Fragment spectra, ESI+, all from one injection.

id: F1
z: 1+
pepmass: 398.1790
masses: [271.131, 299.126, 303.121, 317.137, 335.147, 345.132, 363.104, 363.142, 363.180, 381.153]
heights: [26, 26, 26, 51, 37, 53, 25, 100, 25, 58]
Ion C19H28NO8+, likely [M+NH4]+ of C19H24O8; structure open. Confidence 0.95. Eluted at 295 s.
Peak assignments: 381.153 = C19H25O8+ (loss of NH3); 363.142 = C19H23O7+ (loss of H2O + NH3); 345.132 = C19H21O6+ (loss of 2 H2O + NH3); 335.147 = C18H23O6+ (loss of CH5NO2); 317.137 = C18H21O5+ (loss of CH7NO3); 303.121 = C17H19O5+ (loss of C2H9NO3); 299.126 = C18H19O4+ (loss of CH9NO4); 271.131 = C17H19O3+ (loss of C2H9NO5)

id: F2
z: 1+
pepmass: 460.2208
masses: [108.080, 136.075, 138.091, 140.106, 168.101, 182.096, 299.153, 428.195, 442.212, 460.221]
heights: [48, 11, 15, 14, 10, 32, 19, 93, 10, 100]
Tentative composition C27H30N3O4+. Confidence 0.82. Eluted at 290 s.
Peak assignments: 460.221 = C27H30N3O4+ (precursor); 442.212 = C27H28N3O3+ (loss of H2O); 428.195 = C26H26N3O3+ (loss of CH4O); 299.153 = C21H19N2+ (loss of C6H11NO4); 182.096 = C13H12N+; 168.101 = C9H14NO2+; 140.106 = C8H14NO+; 138.091 = C8H12NO+; 136.075 = C8H10NO+; 108.080 = C7H10N+

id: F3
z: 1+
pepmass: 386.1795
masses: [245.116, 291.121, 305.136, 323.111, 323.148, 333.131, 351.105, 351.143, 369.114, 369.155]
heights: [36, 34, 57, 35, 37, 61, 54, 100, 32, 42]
Ion C18H28NO8+, likely [M+NH4]+ of C18H24O8; structure open. Confidence 0.95. Eluted at 282 s.
Peak assignments: 351.143 = C18H23O7+ (loss of H2O + NH3); 333.131 = C18H21O6+ (loss of 2 H2O + NH3); 323.148 = C17H23O6+ (loss of CH5NO2); 323.111 = C16H19O7+ (loss of C2H9NO); 305.136 = C17H21O5+ (loss of CH7NO3); 291.121 = C16H19O5+ (loss of C2H9NO3); 245.116 = C15H17O3+ (loss of C3H11NO5)

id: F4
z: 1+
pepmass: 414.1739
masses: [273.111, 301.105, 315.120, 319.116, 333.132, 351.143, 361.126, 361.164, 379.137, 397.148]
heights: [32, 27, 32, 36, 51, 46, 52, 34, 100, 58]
Ion C19H28NO9+, likely [M+NH4]+ of C19H24O9; structure open. Confidence 0.97. Eluted at 280 s.
Peak assignments: 397.148 = C19H25O9+ (loss of NH3); 379.137 = C19H23O8+ (loss of H2O + NH3); 361.126 = C19H21O7+ (loss of 2 H2O + NH3); 351.143 = C18H23O7+ (loss of CH5NO2); 333.132 = C18H21O6+ (loss of CH7NO3); 319.116 = C17H19O6+ (loss of C2H9NO3); 315.120 = C18H19O5+ (loss of CH9NO4); 301.105 = C17H17O5+ (loss of C2H11NO4); 273.111 = C16H17O4+ (loss of C3H11NO5)

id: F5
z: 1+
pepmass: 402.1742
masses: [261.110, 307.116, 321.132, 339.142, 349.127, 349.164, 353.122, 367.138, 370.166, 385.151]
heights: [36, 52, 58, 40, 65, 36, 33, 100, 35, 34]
Ion C18H28NO9+, likely [M+NH4]+ of C18H24O9; structure open. Confidence 0.96. Eluted at 294 s.
Peak assignments: 367.138 = C18H23O8+ (loss of H2O + NH3); 353.122 = C17H21O8+ (loss of CH7NO); 349.127 = C18H21O7+ (loss of 2 H2O + NH3); 339.142 = C17H23O7+ (loss of CH5NO2); 321.132 = C17H21O6+ (loss of CH7NO3); 307.116 = C16H19O6+ (loss of C2H9NO3); 261.110 = C15H17O4+ (loss of C3H11NO5)

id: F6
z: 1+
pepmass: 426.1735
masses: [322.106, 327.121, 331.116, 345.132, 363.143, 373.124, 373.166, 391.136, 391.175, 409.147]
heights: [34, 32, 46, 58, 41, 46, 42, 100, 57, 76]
The ion is C20H28NO9+. Confidence 1.00. Eluted at 285 s.
Peak assignments: 409.147 = C20H25O9+ (loss of NH3); 391.136 = C20H23O8+ (loss of H2O + NH3); 363.143 = C19H23O7+ (loss of CH5NO2); 345.132 = C19H21O6+ (loss of CH7NO3); 331.116 = C18H19O6+ (loss of C2H9NO3); 327.121 = C19H19O5+ (loss of CH9NO4); 322.106 = C19H16NO4+ (loss of CH12O5)

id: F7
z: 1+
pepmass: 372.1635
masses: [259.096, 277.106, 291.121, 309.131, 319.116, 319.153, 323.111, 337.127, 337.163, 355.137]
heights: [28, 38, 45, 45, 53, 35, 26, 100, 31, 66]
Ion C17H26NO8+, likely [M+NH4]+ of C17H22O8; structure open. Confidence 0.95. Eluted at 277 s.
Peak assignments: 355.137 = C17H23O8+ (loss of NH3); 337.127 = C17H21O7+ (loss of H2O + NH3); 323.111 = C16H19O7+ (loss of CH7NO); 319.116 = C17H19O6+ (loss of 2 H2O + NH3); 309.131 = C16H21O6+ (loss of CH5NO2); 291.121 = C16H19O5+ (loss of CH7NO3); 277.106 = C15H17O5+ (loss of C2H9NO3); 259.096 = C15H15O4+ (loss of C2H11NO4)

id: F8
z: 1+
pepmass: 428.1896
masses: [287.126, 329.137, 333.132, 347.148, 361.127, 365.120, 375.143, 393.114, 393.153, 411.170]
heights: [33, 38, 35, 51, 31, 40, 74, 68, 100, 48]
Ion C20H30NO9+, likely [M+NH4]+ of C20H26O9; structure open. Confidence 0.96. Eluted at 284 s.
Peak assignments: 393.153 = C20H25O8+ (loss of H2O + NH3); 375.143 = C20H23O7+ (loss of 2 H2O + NH3); 361.127 = C19H21O7+ (loss of CH9NO2); 347.148 = C19H23O6+ (loss of CH7NO3); 333.132 = C18H21O6+ (loss of C2H9NO3); 329.137 = C19H21O5+ (loss of CH9NO4); 287.126 = C17H19O4+ (loss of C3H11NO5)

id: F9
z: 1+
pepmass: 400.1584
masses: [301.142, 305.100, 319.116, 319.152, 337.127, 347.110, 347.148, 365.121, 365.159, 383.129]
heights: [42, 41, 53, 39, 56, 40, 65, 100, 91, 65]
Ion C18H26NO9+, likely [M+NH4]+ of C18H22O9; structure open. Confidence 0.97. Eluted at 287 s.
Peak assignments: 365.121 = C18H21O8+ (loss of H2O + NH3); 347.110 = C18H19O7+ (loss of 2 H2O + NH3); 337.127 = C17H21O7+ (loss of CH5NO2); 319.116 = C17H19O6+ (loss of CH7NO3); 305.100 = C16H17O6+ (loss of C2H9NO3)

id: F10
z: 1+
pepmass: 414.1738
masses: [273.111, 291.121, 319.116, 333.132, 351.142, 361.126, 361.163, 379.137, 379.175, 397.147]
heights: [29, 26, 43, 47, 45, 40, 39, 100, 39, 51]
Ion C19H28NO9+, likely [M+NH4]+ of C19H24O9; structure open. Confidence 0.95. Eluted at 299 s.
Peak assignments: 397.147 = C19H25O9+ (loss of NH3); 379.137 = C19H23O8+ (loss of H2O + NH3); 361.126 = C19H21O7+ (loss of 2 H2O + NH3); 351.142 = C18H23O7+ (loss of CH5NO2); 333.132 = C18H21O6+ (loss of CH7NO3); 319.116 = C17H19O6+ (loss of C2H9NO3); 291.121 = C16H19O5+ (loss of C3H9NO4); 273.111 = C16H17O4+ (loss of C3H11NO5)

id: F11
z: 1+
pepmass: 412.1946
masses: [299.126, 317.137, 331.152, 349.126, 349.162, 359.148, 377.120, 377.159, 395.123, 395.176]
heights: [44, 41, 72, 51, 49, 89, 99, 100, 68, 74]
Ion C20H30NO8+, likely [M+NH4]+ of C20H26O8; structure open. Confidence 0.96. Eluted at 299 s.
Peak assignments: 377.159 = C20H25O7+ (loss of H2O + NH3); 359.148 = C20H23O6+ (loss of 2 H2O + NH3); 349.162 = C19H25O6+ (loss of CH5NO2); 331.152 = C19H23O5+ (loss of CH7NO3); 317.137 = C18H21O5+ (loss of C2H9NO3); 299.126 = C18H19O4+ (loss of C2H11NO4)

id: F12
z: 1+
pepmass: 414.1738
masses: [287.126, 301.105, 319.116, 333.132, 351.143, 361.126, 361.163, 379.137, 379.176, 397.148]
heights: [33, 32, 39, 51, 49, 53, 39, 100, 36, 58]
Ion C19H28NO9+, likely [M+NH4]+ of C19H24O9; structure open. Confidence 0.96. Eluted at 292 s.
Peak assignments: 397.148 = C19H25O9+ (loss of NH3); 379.137 = C19H23O8+ (loss of H2O + NH3); 361.126 = C19H21O7+ (loss of 2 H2O + NH3); 351.143 = C18H23O7+ (loss of CH5NO2); 333.132 = C18H21O6+ (loss of CH7NO3); 319.116 = C17H19O6+ (loss of C2H9NO3); 301.105 = C17H17O5+ (loss of C2H11NO4); 287.126 = C17H19O4+ (loss of C2H9NO5)

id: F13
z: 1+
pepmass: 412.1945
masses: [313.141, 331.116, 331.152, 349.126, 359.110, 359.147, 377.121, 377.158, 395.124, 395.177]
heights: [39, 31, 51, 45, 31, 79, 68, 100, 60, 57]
Ion C20H30NO8+, likely [M+NH4]+ of C20H26O8; structure open. Confidence 0.94. Eluted at 285 s.
Peak assignments: 377.158 = C20H25O7+ (loss of H2O + NH3); 359.147 = C20H23O6+ (loss of 2 H2O + NH3); 349.126 = C18H21O7+ (loss of C2H9NO); 331.152 = C19H23O5+ (loss of CH7NO3); 331.116 = C18H19O6+ (loss of C2H11NO2); 313.141 = C19H21O4+ (loss of CH9NO4)

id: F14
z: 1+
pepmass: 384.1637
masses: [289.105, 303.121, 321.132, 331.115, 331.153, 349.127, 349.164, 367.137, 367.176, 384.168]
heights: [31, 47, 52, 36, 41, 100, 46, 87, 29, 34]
Ion C18H26NO8+, likely [M+NH4]+ of C18H22O8; structure open. Confidence 0.96. Eluted at 294 s.
Peak assignments: 384.168 = C18H26NO8+ (precursor); 367.137 = C18H23O8+ (loss of NH3); 349.127 = C18H21O7+ (loss of H2O + NH3); 331.115 = C18H19O6+ (loss of 2 H2O + NH3); 321.132 = C17H21O6+ (loss of CH5NO2); 303.121 = C17H19O5+ (loss of CH7NO3); 289.105 = C16H17O5+ (loss of C2H9NO3)

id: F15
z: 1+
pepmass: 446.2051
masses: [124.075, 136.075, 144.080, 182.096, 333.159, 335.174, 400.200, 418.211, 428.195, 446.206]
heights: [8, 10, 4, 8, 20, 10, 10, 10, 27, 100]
The ion is C26H28N3O4+. Confidence 0.99. Eluted at 276 s.
Peak assignments: 446.206 = C26H28N3O4+ (precursor); 428.195 = C26H26N3O3+ (loss of H2O); 418.211 = C25H28N3O3+ (loss of CO); 400.200 = C25H26N3O2+ (loss of CH2O2); 335.174 = C21H23N2O2+ (loss of C5H5NO2); 333.159 = C21H21N2O2+ (loss of C5H7NO2); 182.096 = C13H12N+; 144.080 = C10H10N+; 136.075 = C8H10NO+; 124.075 = C7H10NO+

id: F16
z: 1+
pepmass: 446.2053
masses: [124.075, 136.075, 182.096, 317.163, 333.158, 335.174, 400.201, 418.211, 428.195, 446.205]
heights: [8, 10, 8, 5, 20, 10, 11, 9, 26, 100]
Ion C26H28N3O4+, likely [M+H]+ of C26H27N3O4; structure open. Confidence 0.70. Eluted at 282 s.
Peak assignments: 446.205 = C26H28N3O4+ (precursor); 428.195 = C26H26N3O3+ (loss of H2O); 418.211 = C25H28N3O3+ (loss of CO); 400.201 = C25H26N3O2+ (loss of CH2O2); 335.174 = C21H23N2O2+ (loss of C5H5NO2); 333.158 = C21H21N2O2+ (loss of C5H7NO2); 317.163 = C21H21N2O+ (loss of C5H7NO3); 182.096 = C13H12N+; 136.075 = C8H10NO+; 124.075 = C7H10NO+

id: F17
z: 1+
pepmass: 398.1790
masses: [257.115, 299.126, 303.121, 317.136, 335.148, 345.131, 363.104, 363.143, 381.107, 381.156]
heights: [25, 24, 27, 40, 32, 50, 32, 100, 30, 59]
Ion C19H28NO8+, likely [M+NH4]+ of C19H24O8; structure open. Confidence 0.97. Eluted at 277 s.
Peak assignments: 363.143 = C19H23O7+ (loss of H2O + NH3); 345.131 = C19H21O6+ (loss of 2 H2O + NH3); 335.148 = C18H23O6+ (loss of CH5NO2); 317.136 = C18H21O5+ (loss of CH7NO3); 303.121 = C17H19O5+ (loss of C2H9NO3); 299.126 = C18H19O4+ (loss of CH9NO4); 257.115 = C16H17O3+ (loss of C3H11NO5)

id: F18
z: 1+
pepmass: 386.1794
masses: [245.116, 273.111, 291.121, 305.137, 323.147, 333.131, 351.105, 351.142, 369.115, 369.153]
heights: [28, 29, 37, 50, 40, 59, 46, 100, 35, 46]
Ion C18H28NO8+, likely [M+NH4]+ of C18H24O8; structure open. Confidence 0.98. Eluted at 288 s.
Peak assignments: 369.153 = C18H25O8+ (loss of NH3); 351.142 = C18H23O7+ (loss of H2O + NH3); 333.131 = C18H21O6+ (loss of 2 H2O + NH3); 323.147 = C17H23O6+ (loss of CH5NO2); 305.137 = C17H21O5+ (loss of CH7NO3); 291.121 = C16H19O5+ (loss of C2H9NO3); 273.111 = C16H17O4+ (loss of C2H11NO4); 245.116 = C15H17O3+ (loss of C3H11NO5)

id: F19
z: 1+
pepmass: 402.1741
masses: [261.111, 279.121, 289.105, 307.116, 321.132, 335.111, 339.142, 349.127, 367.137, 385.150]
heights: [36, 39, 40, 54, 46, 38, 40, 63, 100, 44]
Ion C18H28NO9+, likely [M+NH4]+ of C18H24O9; structure open. Confidence 0.98. Eluted at 288 s.
Peak assignments: 367.137 = C18H23O8+ (loss of H2O + NH3); 349.127 = C18H21O7+ (loss of 2 H2O + NH3); 339.142 = C17H23O7+ (loss of CH5NO2); 335.111 = C17H19O7+ (loss of CH9NO2); 321.132 = C17H21O6+ (loss of CH7NO3); 307.116 = C16H19O6+ (loss of C2H9NO3); 289.105 = C16H17O5+ (loss of C2H11NO4); 279.121 = C15H19O5+ (loss of C3H9NO4); 261.111 = C15H17O4+ (loss of C3H11NO5)

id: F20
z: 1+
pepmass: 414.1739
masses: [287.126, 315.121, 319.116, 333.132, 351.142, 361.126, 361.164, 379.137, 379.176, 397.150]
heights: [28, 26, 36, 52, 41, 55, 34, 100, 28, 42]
Ion C19H28NO9+, likely [M+NH4]+ of C19H24O9; structure open. Confidence 0.96. Eluted at 286 s.
Peak assignments: 379.137 = C19H23O8+ (loss of H2O + NH3); 361.126 = C19H21O7+ (loss of 2 H2O + NH3); 351.142 = C18H23O7+ (loss of CH5NO2); 333.132 = C18H21O6+ (loss of CH7NO3); 319.116 = C17H19O6+ (loss of C2H9NO3); 315.121 = C18H19O5+ (loss of CH9NO4); 287.126 = C17H19O4+ (loss of C2H9NO5)

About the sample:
Source given for the study: environmental samples
Acquired on: Q Exactive
Setting: Amazon rain-forest soil
Method: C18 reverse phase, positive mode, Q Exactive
Extract: solid phase extraction (PPL), methanol
Material: soil dissolved organic matter
Title: Soil DOM
